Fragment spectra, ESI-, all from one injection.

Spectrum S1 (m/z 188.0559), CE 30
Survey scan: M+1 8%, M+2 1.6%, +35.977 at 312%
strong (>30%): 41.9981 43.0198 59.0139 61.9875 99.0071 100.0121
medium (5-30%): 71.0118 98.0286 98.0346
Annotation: The ion is C7H10NO5-. (p = 1.00). tR 104 s.
Assigned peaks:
  99.0071: C4H3O3- loss of C3H7NO2
  59.0139: C2H3O2-
  43.0198: C2H3O-
  41.9981: CNO-

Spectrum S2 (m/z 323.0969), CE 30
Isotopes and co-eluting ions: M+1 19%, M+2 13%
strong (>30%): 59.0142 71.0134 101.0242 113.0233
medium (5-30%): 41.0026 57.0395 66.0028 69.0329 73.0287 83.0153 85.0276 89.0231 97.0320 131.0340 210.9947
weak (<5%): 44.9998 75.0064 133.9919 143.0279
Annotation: The ion is C12H19O10-. May be an in-source fragment. (p = 0.95). tR 104 s.
Assigned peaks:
  131.0340: C5H7O4-
  113.0233: C5H5O3-
  101.0242: C4H5O3-
  89.0231: C3H5O3-
  73.0287: C3H5O2-
  71.0134: C3H3O2-
  69.0329: C4H5O-
  59.0142: C2H3O2-
  41.0026: C2HO-

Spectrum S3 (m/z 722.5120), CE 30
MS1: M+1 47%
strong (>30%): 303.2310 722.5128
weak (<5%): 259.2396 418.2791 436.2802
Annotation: Likely formula C41H74NO7P ([M-H]-, ion C41H73NO7P-). Class: Glycerophospholipids. (p = 0.99). tR 105 s.
Assigned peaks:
  722.5128: C41H73NO7P- precursor
  436.2802: C21H43NO6P-
  303.2310: C20H31O2-

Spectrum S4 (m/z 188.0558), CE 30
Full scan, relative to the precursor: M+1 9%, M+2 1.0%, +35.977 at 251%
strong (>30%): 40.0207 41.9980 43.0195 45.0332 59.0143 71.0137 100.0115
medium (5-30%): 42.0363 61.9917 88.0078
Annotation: Likely formula C7H11NO5 ([M-H]-, ion C7H10NO5-). (p = 0.91). tR 106 s.
Assigned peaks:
  71.0137: C3H3O2-
  59.0143: C2H3O2-
  45.0332: C2H5O-
  43.0195: C2H3O-
  42.0363: C2H4N-
  41.9980: CNO-
  40.0207: C2H2N-

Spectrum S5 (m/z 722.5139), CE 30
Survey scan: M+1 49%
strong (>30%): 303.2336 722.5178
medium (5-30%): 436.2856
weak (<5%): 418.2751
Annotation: Likely formula C41H74NO7P ([M-H]-, ion C41H73NO7P-). (p = 0.99). tR 107 s.
Assigned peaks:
  722.5178: C41H73NO7P- precursor
  436.2856: C21H43NO6P-
  303.2336: C20H31O2-

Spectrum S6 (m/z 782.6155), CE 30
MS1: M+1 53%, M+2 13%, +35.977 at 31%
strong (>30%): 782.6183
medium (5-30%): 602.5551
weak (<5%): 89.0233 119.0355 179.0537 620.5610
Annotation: Lipid HexCer 39:2;O3 (C45H85NO9, [M-H]-); chains and positions are not fixed. (p = 0.98). tR 108 s.
Assigned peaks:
  782.6183: C45H84NO9- precursor
  620.5610: C39H74NO4-
  602.5551: C39H72NO3-
  119.0355: C4H7O4-
  89.0233: C3H5O3-

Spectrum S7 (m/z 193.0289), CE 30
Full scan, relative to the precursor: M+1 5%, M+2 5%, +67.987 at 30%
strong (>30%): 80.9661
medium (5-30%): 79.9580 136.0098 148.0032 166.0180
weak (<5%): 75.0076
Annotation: Likely formula C5H10N2O4S ([M-H]-, ion C5H9N2O4S-). (p = 0.99). tR 109 s.
Assigned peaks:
  166.0180: C4H8NO4S- loss of HCN
  80.9661: HO3S-

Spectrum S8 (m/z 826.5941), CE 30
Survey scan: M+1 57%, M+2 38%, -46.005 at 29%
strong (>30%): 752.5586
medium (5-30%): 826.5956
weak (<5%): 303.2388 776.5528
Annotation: The ion is C46H85NO9P-. Class: Glycerophospholipids. (p = 0.92). tR 109 s.
Assigned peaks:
  826.5956: C46H85NO9P- precursor
  752.5586: C43H79NO7P- loss of C3H6O2

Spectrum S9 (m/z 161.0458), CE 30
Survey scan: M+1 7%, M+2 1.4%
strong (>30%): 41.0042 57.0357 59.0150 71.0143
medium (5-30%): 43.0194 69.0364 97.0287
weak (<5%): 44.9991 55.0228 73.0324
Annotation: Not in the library, but it fragments like 2,3,4,5-tetrahydroxy-6-oxohexanoic acid (O=CC(O)C(O)C(O)C(O)C(=O)O) offset by -31.9898 = -O2. 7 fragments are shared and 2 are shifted. Likely C6H10O5, observed as [M-H]-. Reads as two oxygens fewer. The link is tentative. tR 110 s.
Assigned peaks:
  71.0143: C3H3O2- loss of C3H6O3
  59.0150: C2H3O2-
  57.0357: C3H5O-
  44.9991: CHO2-
  43.0194: C2H3O-
  41.0042: C2HO-

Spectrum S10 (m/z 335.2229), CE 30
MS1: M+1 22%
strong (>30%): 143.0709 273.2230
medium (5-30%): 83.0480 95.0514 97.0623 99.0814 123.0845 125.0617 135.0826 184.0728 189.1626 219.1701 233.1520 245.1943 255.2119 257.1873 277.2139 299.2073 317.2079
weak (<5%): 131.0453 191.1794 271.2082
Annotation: The ion is C20H31O4-. (p = 0.97). tR 110 s.
Assigned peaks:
  277.2139: C18H29O2- loss of C2H2O2
  273.2230: C19H29O- loss of CH2O3
  271.2082: C19H27O- loss of CH2O2 + H2O
  255.2119: C19H27- loss of CH4O4
  233.1520: C15H21O2-
  191.1794: C14H23-
  189.1626: C14H21-
  143.0709: C7H11O3-
  135.0826: C9H11O-
  125.0617: C7H9O2-
  99.0814: C6H11O-
  95.0514: C6H7O-

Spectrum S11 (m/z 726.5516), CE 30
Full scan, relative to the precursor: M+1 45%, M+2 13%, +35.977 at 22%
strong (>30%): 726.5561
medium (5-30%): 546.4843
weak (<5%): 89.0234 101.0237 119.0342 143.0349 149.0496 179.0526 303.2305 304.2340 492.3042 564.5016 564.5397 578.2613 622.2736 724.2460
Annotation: The ion is C41H76NO9-. (p = 1.00). tR 110 s.
Assigned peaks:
  726.5561: C41H76NO9- precursor
  564.5397: C36H70NO3-
  564.5016: C35H66NO4-
  546.4843: C35H64NO3-
  303.2305: C20H31O2-
  143.0349: C6H7O4-
  119.0342: C4H7O4-
  101.0237: C4H5O3-
  89.0234: C3H5O3-

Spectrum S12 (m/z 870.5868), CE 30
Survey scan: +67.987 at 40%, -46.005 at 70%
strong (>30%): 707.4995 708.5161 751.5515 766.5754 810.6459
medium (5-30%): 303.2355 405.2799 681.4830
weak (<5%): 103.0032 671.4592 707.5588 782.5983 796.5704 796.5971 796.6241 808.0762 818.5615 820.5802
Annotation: The ion is C47H85NO11P-. Another ion of the same compound would help confirm this. (p = 0.97). tR 111 s.
Assigned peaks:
  751.5515: C40H80O10P-
  707.4995: C41H72O7P-
  681.4830: C39H70O7P-

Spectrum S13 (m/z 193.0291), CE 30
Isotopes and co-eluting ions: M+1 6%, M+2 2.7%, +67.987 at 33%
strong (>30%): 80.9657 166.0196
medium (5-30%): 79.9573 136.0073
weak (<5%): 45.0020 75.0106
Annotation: Likely formula C5H10N2O4S ([M-H]-, ion C5H9N2O4S-). (p = 0.99). tR 111 s.
Assigned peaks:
  136.0073: C3H6NO3S- loss of C2H3NO
  80.9657: HO3S-

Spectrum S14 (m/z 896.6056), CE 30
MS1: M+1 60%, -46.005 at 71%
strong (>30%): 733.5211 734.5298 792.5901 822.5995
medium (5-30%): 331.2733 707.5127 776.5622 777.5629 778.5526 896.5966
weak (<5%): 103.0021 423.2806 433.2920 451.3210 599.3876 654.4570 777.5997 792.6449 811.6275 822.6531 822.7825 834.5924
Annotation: The ion is C49H87NO11P-. Another ion of the same compound would help confirm this. (p = 0.96). tR 111 s.
Assigned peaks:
  896.5966: C49H87NO11P- precursor
  822.5995: C47H85NO8P- loss of C2H2O3
  777.5629: C42H82O10P-

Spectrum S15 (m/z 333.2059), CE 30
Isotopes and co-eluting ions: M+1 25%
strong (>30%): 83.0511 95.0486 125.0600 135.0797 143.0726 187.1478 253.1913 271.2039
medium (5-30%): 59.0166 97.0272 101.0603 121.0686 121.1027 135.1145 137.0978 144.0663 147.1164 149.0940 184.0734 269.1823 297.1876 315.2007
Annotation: Likely formula C20H30O4 ([M-H]-, ion C20H29O4-). (p = 0.95). tR 113 s.
Assigned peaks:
  297.1876: C20H25O2- loss of 2 H2O
  271.2039: C19H27O- loss of CH2O3
  187.1478: C14H19-
  147.1164: C11H15-
  137.0978: C9H13O-
  135.0797: C9H11O-
  125.0600: C7H9O2-
  121.1027: C9H13-
  101.0603: C5H9O2-
  95.0486: C6H7O-
  83.0511: C5H7O-

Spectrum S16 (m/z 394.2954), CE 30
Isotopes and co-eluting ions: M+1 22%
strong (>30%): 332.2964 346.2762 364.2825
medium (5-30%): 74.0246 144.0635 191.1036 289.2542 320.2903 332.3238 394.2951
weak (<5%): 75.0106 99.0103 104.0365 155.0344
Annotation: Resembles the [M-H]- spectrum of FA 18:1 amide of serine (m/z 368.2806); the precursor differs by +C2H2. 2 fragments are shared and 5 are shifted. Likely C23H41NO4, observed as [M-H]-. Reads as C2H2 more (two carbons and a double bond). The link is tentative. tR 114 s.
Assigned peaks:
  394.2951: C23H40NO4- precursor
  364.2825: C22H38NO3- loss of CH2O
  346.2762: C22H36NO2- loss of CH4O2
  332.2964: C22H38NO- loss of CH2O3
  289.2542: C20H33O-
  104.0365: C3H6NO3-
  74.0246: C2H4NO2-

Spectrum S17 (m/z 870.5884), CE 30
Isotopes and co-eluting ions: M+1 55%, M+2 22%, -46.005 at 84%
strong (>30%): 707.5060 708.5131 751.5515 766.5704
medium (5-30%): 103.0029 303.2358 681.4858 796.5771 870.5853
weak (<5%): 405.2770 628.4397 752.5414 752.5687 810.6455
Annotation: The ion is C47H85NO11P-. Another ion of the same compound would help confirm this. (p = 0.97). tR 115 s.
Assigned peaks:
  870.5853: C47H85NO11P- precursor
  796.5771: C45H83NO8P- loss of C2H2O3
  766.5704: C44H81NO7P-
  751.5515: C40H80O10P-
  681.4858: C39H70O7P-
  103.0029: C3H3O4-

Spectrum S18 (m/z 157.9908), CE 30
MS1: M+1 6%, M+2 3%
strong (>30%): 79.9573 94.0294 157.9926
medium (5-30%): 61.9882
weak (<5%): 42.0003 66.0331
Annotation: The ion is C5H4NO3S-. Class: Pyridines and derivatives. (p = 0.99). tR 120 s.
Assigned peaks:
  157.9926: C5H4NO3S- precursor
  94.0294: C5H4NO- loss of O2S

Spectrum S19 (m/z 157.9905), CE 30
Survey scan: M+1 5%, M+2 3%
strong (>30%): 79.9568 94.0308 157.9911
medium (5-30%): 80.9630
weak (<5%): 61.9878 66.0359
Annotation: Likely formula C5H5NO3S ([M-H]-, ion C5H4NO3S-). (p = 0.99). tR 121 s.
Structure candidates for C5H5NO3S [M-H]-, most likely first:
  pyridine-3-sulfonic acid, O=S(=O)(O)c1cccnc1, p=0.21
  pyridine-2-sulfonic acid, O=S(=O)(O)c1ccccn1, p=0.06
  pyridine-4-sulfonic acid, O=S(=O)(O)c1ccncc1, p=0.05
  something else, p=0.68
Assigned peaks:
  157.9911: C5H4NO3S- precursor
  94.0308: C5H4NO- loss of O2S

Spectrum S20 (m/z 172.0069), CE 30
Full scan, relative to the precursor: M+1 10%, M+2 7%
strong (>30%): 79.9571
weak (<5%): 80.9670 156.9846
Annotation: Likely formula C6H7NO3S ([M-H]-, ion C6H6NO3S-). (p = 0.98). tR 121 s.
Structure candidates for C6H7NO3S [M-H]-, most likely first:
  Metanilic acid, Nc1cccc(S(=O)(=O)O)c1, p=0.31
  Sulfanilic acid, Nc1ccc(S(=O)(=O)O)cc1, p=0.17
  Aniline-2-sulfonic acid, Nc1ccccc1S(=O)(=O)O, p=0.11
  7-azabicyclo[2.2.1]hepta-2,5-diene-2-sulfonic acid, O=S(=O)(O)C1=CC2C=CC1N2, p=0.03
  something else, p=0.38

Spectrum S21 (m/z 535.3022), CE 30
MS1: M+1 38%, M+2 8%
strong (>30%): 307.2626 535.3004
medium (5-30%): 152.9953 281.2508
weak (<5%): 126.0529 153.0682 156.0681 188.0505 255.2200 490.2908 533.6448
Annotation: lysophosphatidylglycerol; LPG 20:2; C26H49O9P; [M-H]-. The chain is known only by its carbons and double bonds. tR 125 s.
Assigned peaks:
  535.3004: C26H48O9P- precursor
  307.2626: C20H35O2-
  153.0682: C5H14O3P-
  152.9953: C3H6O5P-

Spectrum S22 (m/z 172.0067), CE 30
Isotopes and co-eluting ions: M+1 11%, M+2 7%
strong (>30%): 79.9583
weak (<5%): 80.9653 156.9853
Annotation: The ion is C6H6NO3S-. (p = 0.98). tR 125 s.

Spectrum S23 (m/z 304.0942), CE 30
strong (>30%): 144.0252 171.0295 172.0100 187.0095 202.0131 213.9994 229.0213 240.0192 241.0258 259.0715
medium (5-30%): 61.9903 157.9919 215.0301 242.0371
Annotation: Level 4: C15H15FN3OS-. tR 125 s.
Assigned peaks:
  259.0715: C14H12FN2S- loss of CH3NO
  242.0371: C12H8N3OS- loss of C3H7F
  241.0258: C13H6FN2S- loss of C2H9NO
  229.0213: C12H6FN2S- loss of C3H9NO
  202.0131: C11H5FNS-
  171.0295: C8H8FOS-

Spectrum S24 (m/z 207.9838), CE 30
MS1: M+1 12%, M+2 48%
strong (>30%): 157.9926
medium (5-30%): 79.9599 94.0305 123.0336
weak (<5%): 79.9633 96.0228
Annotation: Likely formula C6H7NO3S ([M+Cl]-, ion C6H7ClNO3S-). Another ion of the same compound would help confirm this. (p = 0.91). tR 126 s.
Assigned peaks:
  157.9926: C5H4NO3S- loss of CH3Cl
  94.0305: C5H4NO-

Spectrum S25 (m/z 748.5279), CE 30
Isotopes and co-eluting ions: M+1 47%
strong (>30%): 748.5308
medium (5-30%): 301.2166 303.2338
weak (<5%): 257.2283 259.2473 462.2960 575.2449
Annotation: Likely formula C43H76NO7P ([M-H]-, ion C43H75NO7P-). (p = 0.99). tR 128 s.
Assigned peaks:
  748.5308: C43H75NO7P- precursor
  462.2960: C23H45NO6P-
  303.2338: C20H31O2-
  301.2166: C20H29O2-
  257.2283: C19H29-

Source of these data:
MS platform: ABI Sciex 6600 TripleTOF
Study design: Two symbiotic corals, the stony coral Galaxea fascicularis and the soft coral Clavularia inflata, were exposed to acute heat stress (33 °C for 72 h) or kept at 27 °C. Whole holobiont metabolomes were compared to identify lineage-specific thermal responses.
Run type: pooled QC
Method: HILIC, negative mode
Sample: sample source: holobiont; material: Holobiont; chromatography: HILIC; ACQUITY UPLC BEH Amide (100 x 2.1mm,1.7um)
Study: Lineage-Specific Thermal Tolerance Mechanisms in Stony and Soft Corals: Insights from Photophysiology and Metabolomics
